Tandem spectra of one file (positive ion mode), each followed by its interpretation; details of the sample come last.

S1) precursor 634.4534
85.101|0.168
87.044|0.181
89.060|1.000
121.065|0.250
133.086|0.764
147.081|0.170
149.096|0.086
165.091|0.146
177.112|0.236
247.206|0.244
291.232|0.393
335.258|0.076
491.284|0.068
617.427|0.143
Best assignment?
C33H60O10, seen as [M+NH4]+. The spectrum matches Nonoxynol-9, CCCCCCCCCc1ccc(OCCOCCOCCOCCOCCOCCOCCOCCOCCO)cc1 (MSI level 2). Belongs to Benzenoids > Phenol ethers. Retention 5.6 min.
Peaks: 85.101 C6H13+ from *CCCCCC; 87.044 C4H7O2+; 89.060 C4H9O2+ from *CCOCCO; 121.065 C8H9O+; 133.086 C6H13O3+ from *CCOCCOCCO; 147.081 C10H11O+; 149.096 C10H13O+; 165.091 C10H13O2+; 177.112 C8H17O4+ from *CCOCCOCCOCCO; 247.206 C17H27O+ from *CCOc1ccc(CCCCCCCCC)cc1; 291.232 C19H31O2+ from *CCOCCOc1ccc(CCCCCCCCC)cc1; 335.258 C21H35O3+ from *CCOCCOCCOc1ccc(CCCCCCCCC)cc1; 491.284 C24H43O10+ from *c1ccc(OCCOCCOCCOCCOCCOCCOCCOCCOCCO)cc1; 617.427 C33H61O10+ loss of NH3

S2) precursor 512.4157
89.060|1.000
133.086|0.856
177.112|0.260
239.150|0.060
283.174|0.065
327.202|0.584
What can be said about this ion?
Likely formula C26H54O8 ([M+NH4]+, ion C26H58NO8+). Class: Organooxygen compounds. Estimated probability 0.96. Retention 5.6 min.
Peaks: 89.060 C4H9O2+; 133.086 C6H13O3+; 177.112 C8H17O4+; 239.150 C10H23O6+; 283.174 C12H27O7+; 327.202 C14H31O8+
Possible structures for C26H54O8 [M+NH4]+ (probability): Dodecylheptaglycol, CCCCCCCCCCCCOCCOCCOCCOCCOCCOCCOCCO: 0.30; CCCCCCCCCCC(C)OCCOCCOCCOCCOCCOCCOCCO (in silico): 0.05; none of these: 0.65

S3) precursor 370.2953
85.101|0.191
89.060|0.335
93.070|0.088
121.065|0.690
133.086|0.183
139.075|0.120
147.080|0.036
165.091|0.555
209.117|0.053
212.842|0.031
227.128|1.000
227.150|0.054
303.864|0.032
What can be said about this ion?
Likely formula C21H36O4 ([M+NH4]+, ion C21H40NO4+). Class: Phenol ethers. Estimated probability 0.99. Retention 5.7 min.
Peaks: 85.101 C6H13+; 93.070 C7H9+; 121.065 C8H9O+; 139.075 C8H11O2+; 165.091 C10H13O2+; 227.128 C12H19O4+
Possible structures for C21H36O4 [M+NH4]+ (probability): CCCCCCC(C)(C)c1ccc(OCCOCCOCCO)cc1: 0.29; none of these: 0.71

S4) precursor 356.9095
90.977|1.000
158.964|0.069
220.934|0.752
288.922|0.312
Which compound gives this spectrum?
No confident match or formula. Retention 6.0 min.

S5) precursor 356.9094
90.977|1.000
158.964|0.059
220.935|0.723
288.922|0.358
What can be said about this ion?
Unknown. Retention 6.1 min.

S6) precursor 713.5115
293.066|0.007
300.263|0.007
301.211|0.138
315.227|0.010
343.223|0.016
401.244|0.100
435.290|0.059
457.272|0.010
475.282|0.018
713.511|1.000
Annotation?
Unassigned. Retention 6.7 min.

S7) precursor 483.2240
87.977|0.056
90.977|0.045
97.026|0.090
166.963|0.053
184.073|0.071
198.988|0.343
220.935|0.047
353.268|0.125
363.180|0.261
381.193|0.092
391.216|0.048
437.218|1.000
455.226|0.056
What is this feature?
No confident match or formula. Retention 6.7 min.

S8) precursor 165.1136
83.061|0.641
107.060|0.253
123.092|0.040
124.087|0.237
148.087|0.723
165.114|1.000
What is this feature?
Ion formula C8H13N4+; adduct and structure open. Estimated probability 1.00. Retention 7.7 min.
Peaks: 83.061 C4H7N2+ loss of C4H6N2; 107.060 C6H7N2+ loss of C2H6N2; 123.092 C7H11N2+ loss of CH2N2; 124.087 C6H10N3+ loss of C2H3N; 148.087 C8H10N3+ loss of NH3; 165.114 C8H13N4+ (precursor)

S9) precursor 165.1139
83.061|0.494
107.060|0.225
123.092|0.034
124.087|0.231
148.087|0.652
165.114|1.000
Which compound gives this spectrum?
Ion formula C8H13N4+; adduct and structure open. Estimated probability 1.00. Retention 7.8 min.
Peaks: 83.061 C4H7N2+ loss of C4H6N2; 107.060 C6H7N2+ loss of C2H6N2; 123.092 C7H11N2+ loss of CH2N2; 124.087 C6H10N3+ loss of C2H3N; 148.087 C8H10N3+ loss of NH3; 165.114 C8H13N4+ (precursor)

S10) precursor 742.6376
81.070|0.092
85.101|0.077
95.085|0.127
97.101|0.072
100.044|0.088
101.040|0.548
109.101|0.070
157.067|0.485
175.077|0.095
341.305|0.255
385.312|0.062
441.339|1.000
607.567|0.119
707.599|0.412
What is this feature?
diacylglycerol; DG 18:0_26:6; C47H80O5; [M+NH4]+. Retention 7.9 min.
Peaks: 81.070 C6H9+; 85.101 C6H13+; 95.085 C7H11+; 97.101 C7H13+; 109.101 C8H13+; 341.305 C21H41O3+; 385.312 C26H41O2+; 441.339 C29H45O3+; 607.567 C39H75O4+; 707.599 C47H79O4+ loss of H2O + NH3

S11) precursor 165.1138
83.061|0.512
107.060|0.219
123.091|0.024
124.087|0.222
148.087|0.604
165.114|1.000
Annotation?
Ion formula C8H13N4+; adduct and structure open. Estimated probability 1.00. Retention 8.0 min.
Peaks: 83.061 C4H7N2+ loss of C4H6N2; 107.060 C6H7N2+ loss of C2H6N2; 123.091 C7H11N2+ loss of CH2N2; 124.087 C6H10N3+ loss of C2H3N; 148.087 C8H10N3+ loss of NH3; 165.114 C8H13N4+ (precursor)

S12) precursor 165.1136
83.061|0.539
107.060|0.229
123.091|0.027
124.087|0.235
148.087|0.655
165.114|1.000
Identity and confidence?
Ion formula C8H13N4+; adduct and structure open. Estimated probability 1.00. Retention 8.1 min.
Peaks: 83.061 C4H7N2+ loss of C4H6N2; 107.060 C6H7N2+ loss of C2H6N2; 123.091 C7H11N2+ loss of CH2N2; 124.087 C6H10N3+ loss of C2H3N; 148.087 C8H10N3+ loss of NH3; 165.114 C8H13N4+ (precursor)

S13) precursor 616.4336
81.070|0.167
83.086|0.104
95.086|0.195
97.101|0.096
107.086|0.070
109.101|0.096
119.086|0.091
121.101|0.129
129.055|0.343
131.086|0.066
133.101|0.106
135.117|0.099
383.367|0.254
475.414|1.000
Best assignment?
Ion formula C33H63NO7P+; adduct and structure open. Class: Glycerophospholipids. Estimated probability 0.97. Retention 8.1 min.
Peaks: 81.070 C6H9+; 83.086 C6H11+; 95.086 C7H11+; 97.101 C7H13+; 107.086 C8H11+; 109.101 C8H13+; 119.086 C9H11+; 121.101 C9H13+; 129.055 C6H9O3+; 131.086 C10H11+; 133.101 C10H13+; 135.117 C10H15+; 383.367 C28H47+; 475.414 C31H55O3+

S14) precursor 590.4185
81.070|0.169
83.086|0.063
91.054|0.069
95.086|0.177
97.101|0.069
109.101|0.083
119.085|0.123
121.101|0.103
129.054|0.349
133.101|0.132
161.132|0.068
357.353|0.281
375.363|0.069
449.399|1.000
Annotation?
Ion formula C31H61NO7P+; adduct and structure open. Class: Glycerophospholipids. Estimated probability 0.99. Retention 8.1 min.
Peaks: 81.070 C6H9+; 83.086 C6H11+; 91.054 C7H7+; 95.086 C7H11+; 97.101 C7H13+; 109.101 C8H13+; 119.085 C9H11+; 121.101 C9H13+; 129.054 C6H9O3+; 133.101 C10H13+; 161.132 C12H17+; 357.353 C26H45+; 375.363 C26H47O+; 449.399 C29H53O3+

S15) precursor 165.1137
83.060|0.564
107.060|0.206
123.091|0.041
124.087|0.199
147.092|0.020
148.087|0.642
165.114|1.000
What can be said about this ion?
Ion formula C8H13N4+; adduct and structure open. Estimated probability 1.00. Retention 8.2 min.
Peaks: 83.060 C4H7N2+ loss of C4H6N2; 107.060 C6H7N2+ loss of C2H6N2; 123.091 C7H11N2+ loss of CH2N2; 124.087 C6H10N3+ loss of C2H3N; 148.087 C8H10N3+ loss of NH3; 165.114 C8H13N4+ (precursor)

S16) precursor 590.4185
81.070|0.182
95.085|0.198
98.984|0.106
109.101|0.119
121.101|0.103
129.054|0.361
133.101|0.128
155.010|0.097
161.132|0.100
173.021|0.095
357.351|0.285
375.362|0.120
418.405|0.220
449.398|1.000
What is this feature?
Likely formula C31H60NO7P ([M+H]+, ion C31H61NO7P+). Class: Glycerophospholipids. Estimated probability 0.97. Retention 8.2 min.
Peaks: 81.070 C6H9+; 95.085 C7H11+; 98.984 H4O4P+; 109.101 C8H13+; 121.101 C9H13+; 129.054 C6H9O3+; 133.101 C10H13+; 155.010 C3H8O5P+; 161.132 C12H17+; 173.021 C3H10O6P+; 357.351 C26H45+; 375.362 C26H47O+; 418.405 C28H52NO+; 449.398 C29H53O3+

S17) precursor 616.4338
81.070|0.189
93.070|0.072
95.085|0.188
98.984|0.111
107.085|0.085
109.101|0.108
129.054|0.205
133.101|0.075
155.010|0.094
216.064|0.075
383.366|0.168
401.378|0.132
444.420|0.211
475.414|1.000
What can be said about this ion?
Likely formula C33H62NO7P ([M+H]+, ion C33H63NO7P+). Class: Glycerophospholipids. Estimated probability 0.90. Retention 8.3 min.
Peaks: 81.070 C6H9+; 93.070 C7H9+; 95.085 C7H11+; 98.984 H4O4P+; 107.085 C8H11+; 109.101 C8H13+; 129.054 C6H9O3+; 133.101 C10H13+; 155.010 C3H8O5P+; 216.064 C5H15NO6P+; 383.366 C28H47+; 401.378 C28H49O+; 444.420 C30H54NO+; 475.414 C31H55O3+

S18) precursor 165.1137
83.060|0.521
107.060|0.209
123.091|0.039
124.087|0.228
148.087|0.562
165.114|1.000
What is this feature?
Ion formula C8H13N4+; adduct and structure open. Estimated probability 1.00. Retention 8.4 min.
Peaks: 83.060 C4H7N2+ loss of C4H6N2; 107.060 C6H7N2+ loss of C2H6N2; 123.091 C7H11N2+ loss of CH2N2; 124.087 C6H10N3+ loss of C2H3N; 148.087 C8H10N3+ loss of NH3; 165.114 C8H13N4+ (precursor)

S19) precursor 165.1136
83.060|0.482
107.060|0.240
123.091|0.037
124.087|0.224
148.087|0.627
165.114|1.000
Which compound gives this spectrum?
Ion formula C8H13N4+; adduct and structure open. Estimated probability 1.00. Retention 8.5 min.
Peaks: 83.060 C4H7N2+ loss of C4H6N2; 107.060 C6H7N2+ loss of C2H6N2; 123.091 C7H11N2+ loss of CH2N2; 124.087 C6H10N3+ loss of C2H3N; 148.087 C8H10N3+ loss of NH3; 165.114 C8H13N4+ (precursor)

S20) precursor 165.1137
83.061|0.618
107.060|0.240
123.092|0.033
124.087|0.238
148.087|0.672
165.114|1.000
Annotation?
Ion formula C8H13N4+; adduct and structure open. Estimated probability 1.00. Retention 8.5 min.
Peaks: 83.061 C4H7N2+ loss of C4H6N2; 107.060 C6H7N2+ loss of C2H6N2; 123.092 C7H11N2+ loss of CH2N2; 124.087 C6H10N3+ loss of C2H3N; 148.087 C8H10N3+ loss of NH3; 165.114 C8H13N4+ (precursor)

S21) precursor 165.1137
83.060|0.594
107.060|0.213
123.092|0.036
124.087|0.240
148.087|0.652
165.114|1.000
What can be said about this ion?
Ion formula C8H13N4+; adduct and structure open. Estimated probability 1.00. Retention 8.6 min.
Peaks: 83.060 C4H7N2+ loss of C4H6N2; 107.060 C6H7N2+ loss of C2H6N2; 123.092 C7H11N2+ loss of CH2N2; 124.087 C6H10N3+ loss of C2H3N; 148.087 C8H10N3+ loss of NH3; 165.114 C8H13N4+ (precursor)

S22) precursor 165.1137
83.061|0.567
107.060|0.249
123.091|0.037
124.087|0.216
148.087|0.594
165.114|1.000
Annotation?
Ion formula C8H13N4+; adduct and structure open. Estimated probability 1.00. Retention 8.7 min.
Peaks: 83.061 C4H7N2+ loss of C4H6N2; 107.060 C6H7N2+ loss of C2H6N2; 123.091 C7H11N2+ loss of CH2N2; 124.087 C6H10N3+ loss of C2H3N; 148.087 C8H10N3+ loss of NH3; 165.114 C8H13N4+ (precursor)

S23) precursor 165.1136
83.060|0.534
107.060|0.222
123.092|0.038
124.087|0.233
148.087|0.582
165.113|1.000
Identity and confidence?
Ion formula C8H13N4+; adduct and structure open. Estimated probability 1.00. Retention 8.8 min.
Peaks: 83.060 C4H7N2+ loss of C4H6N2; 107.060 C6H7N2+ loss of C2H6N2; 123.092 C7H11N2+ loss of CH2N2; 124.087 C6H10N3+ loss of C2H3N; 148.087 C8H10N3+ loss of NH3; 165.113 C8H13N4+ (precursor)

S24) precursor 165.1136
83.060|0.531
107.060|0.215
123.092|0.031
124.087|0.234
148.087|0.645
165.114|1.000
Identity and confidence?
Ion formula C8H13N4+; adduct and structure open. Estimated probability 1.00. Retention 8.9 min.
Peaks: 83.060 C4H7N2+ loss of C4H6N2; 107.060 C6H7N2+ loss of C2H6N2; 123.092 C7H11N2+ loss of CH2N2; 124.087 C6H10N3+ loss of C2H3N; 148.087 C8H10N3+ loss of NH3; 165.114 C8H13N4+ (precursor)

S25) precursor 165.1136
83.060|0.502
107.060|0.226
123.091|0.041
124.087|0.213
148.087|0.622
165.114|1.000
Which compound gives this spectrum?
Ion formula C8H13N4+; adduct and structure open. Estimated probability 1.00. Retention 9.0 min.
Peaks: 83.060 C4H7N2+ loss of C4H6N2; 107.060 C6H7N2+ loss of C2H6N2; 123.091 C7H11N2+ loss of CH2N2; 124.087 C6H10N3+ loss of C2H3N; 148.087 C8H10N3+ loss of NH3; 165.114 C8H13N4+ (precursor)

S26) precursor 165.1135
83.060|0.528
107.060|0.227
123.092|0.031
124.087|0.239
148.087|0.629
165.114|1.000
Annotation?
Ion formula C8H13N4+; adduct and structure open. Estimated probability 1.00. Retention 9.1 min.
Peaks: 83.060 C4H7N2+ loss of C4H6N2; 107.060 C6H7N2+ loss of C2H6N2; 123.092 C7H11N2+ loss of CH2N2; 124.087 C6H10N3+ loss of C2H3N; 148.087 C8H10N3+ loss of NH3; 165.114 C8H13N4+ (precursor)

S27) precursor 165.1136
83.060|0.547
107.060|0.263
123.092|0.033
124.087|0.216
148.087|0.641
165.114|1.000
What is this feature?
Ion formula C8H13N4+; adduct and structure open. Estimated probability 1.00. Retention 9.1 min.
Peaks: 83.060 C4H7N2+ loss of C4H6N2; 107.060 C6H7N2+ loss of C2H6N2; 123.092 C7H11N2+ loss of CH2N2; 124.087 C6H10N3+ loss of C2H3N; 148.087 C8H10N3+ loss of NH3; 165.114 C8H13N4+ (precursor)

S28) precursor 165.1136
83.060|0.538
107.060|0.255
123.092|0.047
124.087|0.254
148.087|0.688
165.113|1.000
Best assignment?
Ion formula C8H13N4+; adduct and structure open. Estimated probability 1.00. Retention 9.2 min.
Peaks: 83.060 C4H7N2+ loss of C4H6N2; 107.060 C6H7N2+ loss of C2H6N2; 123.092 C7H11N2+ loss of CH2N2; 124.087 C6H10N3+ loss of C2H3N; 148.087 C8H10N3+ loss of NH3; 165.113 C8H13N4+ (precursor)

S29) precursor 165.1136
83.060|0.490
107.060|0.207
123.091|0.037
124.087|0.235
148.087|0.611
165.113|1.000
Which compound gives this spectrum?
Ion formula C8H13N4+; adduct and structure open. Estimated probability 1.00. Retention 9.3 min.
Peaks: 83.060 C4H7N2+ loss of C4H6N2; 107.060 C6H7N2+ loss of C2H6N2; 123.091 C7H11N2+ loss of CH2N2; 124.087 C6H10N3+ loss of C2H3N; 148.087 C8H10N3+ loss of NH3; 165.113 C8H13N4+ (precursor)

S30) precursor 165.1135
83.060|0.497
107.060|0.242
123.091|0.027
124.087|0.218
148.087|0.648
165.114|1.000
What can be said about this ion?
Ion formula C8H13N4+; adduct and structure open. Estimated probability 1.00. Retention 9.4 min.
Peaks: 83.060 C4H7N2+ loss of C4H6N2; 107.060 C6H7N2+ loss of C2H6N2; 123.091 C7H11N2+ loss of CH2N2; 124.087 C6H10N3+ loss of C2H3N; 148.087 C8H10N3+ loss of NH3; 165.114 C8H13N4+ (precursor)

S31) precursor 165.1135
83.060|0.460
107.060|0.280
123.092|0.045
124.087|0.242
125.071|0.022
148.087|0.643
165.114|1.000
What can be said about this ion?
Ion formula C8H13N4+; adduct and structure open. Estimated probability 1.00. Retention 9.5 min.
Peaks: 83.060 C4H7N2+ loss of C4H6N2; 107.060 C6H7N2+ loss of C2H6N2; 123.092 C7H11N2+ loss of CH2N2; 124.087 C6H10N3+ loss of C2H3N; 148.087 C8H10N3+ loss of NH3; 165.114 C8H13N4+ (precursor)

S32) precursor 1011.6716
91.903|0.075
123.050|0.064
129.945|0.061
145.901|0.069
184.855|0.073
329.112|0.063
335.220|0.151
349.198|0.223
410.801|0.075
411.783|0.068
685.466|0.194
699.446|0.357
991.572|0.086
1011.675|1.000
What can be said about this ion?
Unknown. Retention 9.6 min.

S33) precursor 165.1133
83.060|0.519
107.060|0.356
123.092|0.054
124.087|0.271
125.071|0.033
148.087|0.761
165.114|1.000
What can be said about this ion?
Ion formula C8H13N4+; adduct and structure open. Estimated probability 1.00. Retention 9.7 min.
Peaks: 83.060 C4H7N2+ loss of C4H6N2; 107.060 C6H7N2+ loss of C2H6N2; 123.092 C7H11N2+ loss of CH2N2; 124.087 C6H10N3+ loss of C2H3N; 148.087 C8H10N3+ loss of NH3; 165.114 C8H13N4+ (precursor)

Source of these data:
Organism or sample type: Tunicata
Acquired on: 6545 Q-TOF LC/MS
Preparation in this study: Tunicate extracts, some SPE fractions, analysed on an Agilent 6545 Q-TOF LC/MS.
Material: tunicate
Method: Agilent 6545 Q-TOF LC/MS
Data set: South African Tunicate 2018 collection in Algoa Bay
